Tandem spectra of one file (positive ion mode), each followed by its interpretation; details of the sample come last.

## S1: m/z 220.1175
56.0500[0.090] <C3H6N+>
73.0287[0.055] <C3H5O2+>
74.0603[1.000] <C3H8NO+>
75.0636[0.035]
80.0263[0.046]
101.0597[0.040] <C5H9O2+>
120.0575[0.129] <C8H8O+•>
141.0546[0.043] <C7H9O3+ loss of C2H9NO2>
167.0703[0.030]
185.0810[0.046] <C9H13O4+ loss of H2O + NH3>
220.1182[0.078] <C9H18NO5+ precursor>
Best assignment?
Best ion formula, uncertain: C9H18NO5+. Confidence 0.84. RT = 29 s

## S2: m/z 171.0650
55.0547[0.093] <C4H7+>
69.0338[0.152] <C4H5O+>
69.0702[0.092] <C5H9+>
71.0494[0.080] <C4H7O+>
79.0544[0.279] <C6H7+ loss of C2H4O4>
81.0337[0.064] <C5H5O+ loss of C3H6O3>
81.0700[0.553] <C6H9+ loss of C2H2O4>
83.0493[0.188] <C5H7O+ loss of C3H4O3>
89.0710[0.068]
93.0699[0.070] <C7H9+ loss of CH2O4>
95.0491[0.291] <C6H7O+ loss of C2H4O3>
97.0648[0.263] <C6H9O+ loss of C2H2O3>
107.0491[0.094] <C7H7O+ loss of CH2O2 + H2O>
107.0855[0.103]
109.0648[0.132] <C7H9O+ loss of CH2O3>
111.0441[0.378] <C6H7O2+ loss of C2H4O2>
111.0804[0.194]
113.0597[0.091] <C6H9O2+ loss of C2H2O2>
124.0757[0.267]
125.0597[1.000] <C7H9O2+ loss of CH2O2>
125.0961[0.137]
126.0631[0.073]
129.0545[0.086] <C6H9O3+ loss of C2H2O>
139.0391[0.210] <C7H7O3+ loss of CH4O>
143.1067[0.130]
153.0548[0.096] <C8H9O3+ loss of H2O>
153.0910[0.170]
171.0652[0.096] <C8H11O4+ precursor>
Identity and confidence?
The ion is C8H11O4+. Confidence 1.00. RT = 31 s

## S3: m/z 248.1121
56.0500[0.253] <C3H6N+>
73.0287[0.101] <C3H5O2+>
74.0603[0.300] <C3H8NO+>
84.0446[0.033]
95.0491[0.022]
99.0438[0.025]
101.0598[0.071] <C5H9O2+>
102.0550[1.000] <C4H8NO2+>
103.0582[0.045]
109.0648[0.024]
123.0805[0.023]
151.0752[0.025]
152.0705[0.027]
165.0912[0.022]
167.0704[0.020]
181.0858[0.025]
185.0807[0.026]
195.1017[0.026]
202.1074[0.309] <C9H16NO4+ loss of CH2O2>
203.1102[0.034]
213.0759[0.036]
248.1122[0.045] <C10H18NO6+ precursor>
What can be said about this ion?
Best ion formula, uncertain: C10H18NO6+. Likely class: Carboxylic acids and derivatives. Confidence 0.69. RT = 34 s

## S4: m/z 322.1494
59.0497[0.067] <C3H7O+>
69.0339[0.080] <C4H5O+>
70.0656[0.153] <C4H8N+>
81.0337[0.212] <C5H5O+>
83.0493[0.136] <C5H7O+>
85.0286[0.197] <C4H5O2+>
86.0964[0.320] <C5H12N+>
87.0440[0.071] <C4H7O2+>
95.0490[0.077] <C6H7O+>
97.0649[0.164] <C6H9O+>
99.0441[0.091] <C5H7O2+>
109.0650[0.150] <C7H9O+>
111.0442[0.225] <C6H7O2+>
123.0807[0.083]
135.0809[0.072]
141.0911[0.152] <C8H13O2+>
164.1070[0.086] <C10H14NO+>
167.0696[0.075] <C9H11O3+>
177.0543[0.071] <C10H9O3+>
210.1124[0.077] <C11H16NO3+>
240.1226[0.260] <C12H18NO4+ loss of CH6O4>
258.1333[1.000] <C12H20NO5+ loss of CH2O2 + H2O>
259.1365[0.088]
276.1434[0.389] <C12H22NO6+ loss of CH2O2>
286.1281[0.762] <C13H20NO6+ loss of 2 H2O>
287.1319[0.079]
304.1383[0.833] <C13H22NO7+ loss of H2O>
305.1421[0.074]
Identity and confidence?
C13H24NO8+; most likely C13H23NO8 as [M+H]+. No structure assigned. Likely class: Carboxylic acids and derivatives. Confidence 0.93. RT = 34 s

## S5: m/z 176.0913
55.0182[0.022]
61.0400[0.034]
71.0494[0.060] <C4H7O+>
81.0700[0.062] <C6H9+ loss of CH5NO4>
85.0285[0.040]
87.0441[0.029]
95.0855[0.073]
97.0648[1.000] <C6H9O+ loss of CH5NO3>
99.0440[0.035]
100.1120[0.023]
104.1069[0.025]
111.0804[0.029]
113.0596[0.120] <C6H9O2+ loss of CH5NO2>
115.0755[0.023]
123.0443[0.029]
123.0803[0.086]
139.0755[0.024]
141.0548[0.101] <C7H9O3+ loss of H2O + NH3>
141.0909[0.667]
159.0652[0.142] <C7H11O4+ loss of NH3>
What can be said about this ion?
The ion is C7H14NO4+. Confidence 1.00. RT = 35 s

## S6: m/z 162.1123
56.9652[0.037]
59.0495[0.020]
69.0337[0.033]
71.0493[0.046] <C4H7O+ loss of C3H9NO2>
72.0446[0.045]
79.0544[0.028]
80.9452[0.044]
81.0700[0.122] <C6H9+ loss of CH7NO3>
83.0492[0.033]
85.0285[0.136] <C4H5O2+ loss of C3H11NO>
85.0648[0.027]
95.0492[0.021]
97.0648[0.028]
99.0440[0.023]
99.0805[0.044] <C6H11O+ loss of CH5NO2>
105.0334[0.800]
109.0648[0.043] <C7H9O+ loss of 2 H2O + NH3>
115.0497[0.021]
115.0753[0.025]
116.9661[0.116]
117.0548[0.023]
127.0753[1.000] <C7H11O2+ loss of H2O + NH3>
128.0787[0.084]
135.0804[0.032]
138.9857[0.025]
139.9821[0.270]
145.0860[0.042] <C7H13O3+ loss of NH3>
162.1123[0.034] <C7H16NO3+ precursor>
Identity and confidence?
C7H16NO3+; most likely C7H12O3 as [M+NH4]+. No structure assigned. Confidence 0.93. RT = 36 s

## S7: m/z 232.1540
60.0812[0.098] <C3H10N+>
71.0493[0.026]
74.0602[0.156] <C3H8NO+>
85.0285[1.000] <C4H5O2+>
86.0318[0.045]
86.0965[0.023]
97.0649[0.021]
132.1019[0.036]
144.1019[0.027]
173.0808[0.190] <C8H13O4+ loss of C3H9N>
187.0751[0.036]
187.1440[0.028]
215.0901[0.029]
232.1542[0.352] <C11H22NO4+ precursor>
What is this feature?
Level 3: CAR 4:0 | C11H21NO4 | [M+H]+. Branching and the place of the chain on the backbone are not determined. RT = 36 s

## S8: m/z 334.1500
59.0497[0.045]
69.0338[0.027]
85.0285[0.155] <C4H5O2+>
97.0284[0.061]
99.0440[0.032]
123.0442[0.061]
127.0387[0.061] <C6H7O3+>
137.0597[1.000] <C8H9O2+>
138.0632[0.095]
139.0389[0.043]
145.0496[0.070] <C6H9O4+>
149.0596[0.164]
150.0632[0.140]
155.0700[0.064] <C8H11O3+>
163.0390[0.066]
167.0703[0.075]
171.0650[0.032]
180.0865[0.037] <C6H14NO5+>
191.0588[0.078]
202.0698[0.034]
219.0527[0.047]
233.0701[0.041]
281.1013[0.026]
Which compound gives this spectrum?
Formula C14H20O8, ion [M+NH4]+. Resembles 2-Hydroxy-4-(2-hydroxyethyl)phenyl-beta-D-glucopyranoside (C1(O)C(Oc2ccc(CCO)cc2O)OC(CO)C(O)C1O) but not peak for peak; possibly an isomer. Class: Organooxygen compounds. RT = 37 s

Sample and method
Source: Homo sapiens
Acquired on: Q Exactive
Material: oral cavity swab
Time: day 8
Extract: ethanol-water (9:1)
Method: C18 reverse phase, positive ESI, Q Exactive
Tags: SEED, untargeted metabolomics, fecal
MassIVE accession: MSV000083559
